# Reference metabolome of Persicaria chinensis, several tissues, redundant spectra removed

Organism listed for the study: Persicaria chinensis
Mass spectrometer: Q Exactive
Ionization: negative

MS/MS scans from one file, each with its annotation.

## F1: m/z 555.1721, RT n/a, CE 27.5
'79.9574','2'
'95.0140','4'
'96.9602','84'
'109.0294','2'
'121.0297','12' C7H5O2-
'122.0377','6'
'123.0090','18'
'123.0457','2'
'125.0247','9' C6H5O3-
'135.0459','3'
'137.0245','5' C7H5O3-
'138.0325','11' C7H6O3-•
'149.0245','19' C8H5O3-
'150.0324','53' C8H6O3-•
'151.0401','5' C8H7O3-
'153.0561','10' C8H9O3-
'164.0480','4'
'165.0558','60' C9H9O3-
'166.9987','19'
'169.0146','12' C7H5O5-
'180.0442','4'
'181.0157','2'
'181.0504','4'
'182.0223','48' C8H6O5-•
'195.0664','39' C10H11O4-
'197.0457','100' C9H9O5-
'198.0491','4'
'239.0563','12' C11H11O6-
'286.0858','3'
'301.1087','2'
'345.0976','5' C18H17O7-
'393.1197','45' C19H21O9- (C6H10O5 lost)
'394.1234','2'
'449.1096','3'
'555.1730','16' C25H31O14- precursor
Annotation: Likely formula C25H32O14 ([M-H]-, ion C25H31O14-). Estimated probability 0.97.

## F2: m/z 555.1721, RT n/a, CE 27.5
'125.0246','60' C6H5O3-
'169.0144','100' C7H5O5-
'170.0179','2'
'301.0362','3'
'385.1512','3'
'555.1722','10' C25H31O14- precursor
Annotation: Likely formula C25H32O14 ([M-H]-, ion C25H31O14-). Estimated probability 0.98.

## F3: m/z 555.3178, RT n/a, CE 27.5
'55.0188','3' C3H3O-
'57.0345','4' C3H5O-
'59.0139','100' C2H3O2-
'61.9883','6'
'69.0390','5'
'69.0430','23'
'71.0139','47' C3H3O2-
'73.0294','11' C3H5O2-
'83.0138','6' C4H3O2-
'85.0296','19' C4H5O2-
'89.0246','7' C3H5O3-
'94.9811','4'
'95.0138','6' C5H3O2-
'99.0090','3' C4H3O3-
'101.0246','29' C4H5O3-
'113.0247','17' C5H5O3-
'119.0353','3' C4H7O4-
'125.0246','8' C6H5O3-
'128.0353','5'
'129.0203','3' C5H5O4-
'143.0352','4' C6H7O4-
'143.0462','4'
'159.0302','5' C6H7O5-
'161.0248','5'
'161.0458','42' C6H9O5-
'168.0063','7'
'169.0141','4'
'209.1184','10'
'272.0884','4'
'275.0189','3'
'300.9975','4'
'392.1572','4'
'495.2979','61' C27H43O8- (C2H4O2 lost)
'496.3040','4'
'517.3007','3'
'519.3201','8'
Annotation: Level 3: related to the [M-H]- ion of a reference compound, CC(=O)OC(COC1OC(CO)C(O)C(O)C1O)C1(C)C=C2CCC3C(C)(C)C(O)CCC3(C)C2CC1, with +CH2O (+30.0106 Da). So [M-H]- of C29H48O10. The formula is firmer than the structure.

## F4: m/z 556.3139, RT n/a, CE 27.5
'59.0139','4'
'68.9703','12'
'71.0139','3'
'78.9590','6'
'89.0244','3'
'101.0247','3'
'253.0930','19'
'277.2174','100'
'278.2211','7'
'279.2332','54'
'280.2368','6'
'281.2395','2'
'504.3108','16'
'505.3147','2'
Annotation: Unknown.

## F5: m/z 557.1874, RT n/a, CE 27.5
'59.0138','19' C2H3O2-
'69.0347','2'
'69.0748','5'
'69.0789','3'
'71.0138','2'
'96.9603','3'
'107.0139','10'
'123.0089','5'
'125.0246','78' C6H5O3-
'126.0277','2'
'139.1129','13' C9H15O-
'151.0035','2'
'168.0065','3'
'169.0144','100' C7H5O5-
'170.0178','4'
'181.1236','8' C11H17O2-
'183.1028','17' C10H15O3-
'199.1345','2'
'225.1132','9' C12H17O4-
'243.1237','47' C12H19O5-
'285.1349','17' C14H21O6-
'315.1443','5'
'345.1554','23' C16H25O8-
'387.1679','2'
'405.1766','39' C18H29O10- (C7H4O4 lost)
'406.1791','3'
'513.1981','7' C24H33O12- (CO2 lost)
'557.1873','44' C25H33O14- precursor
Annotation: Composition C25H33O14-; not identified further. Estimated probability 0.99.
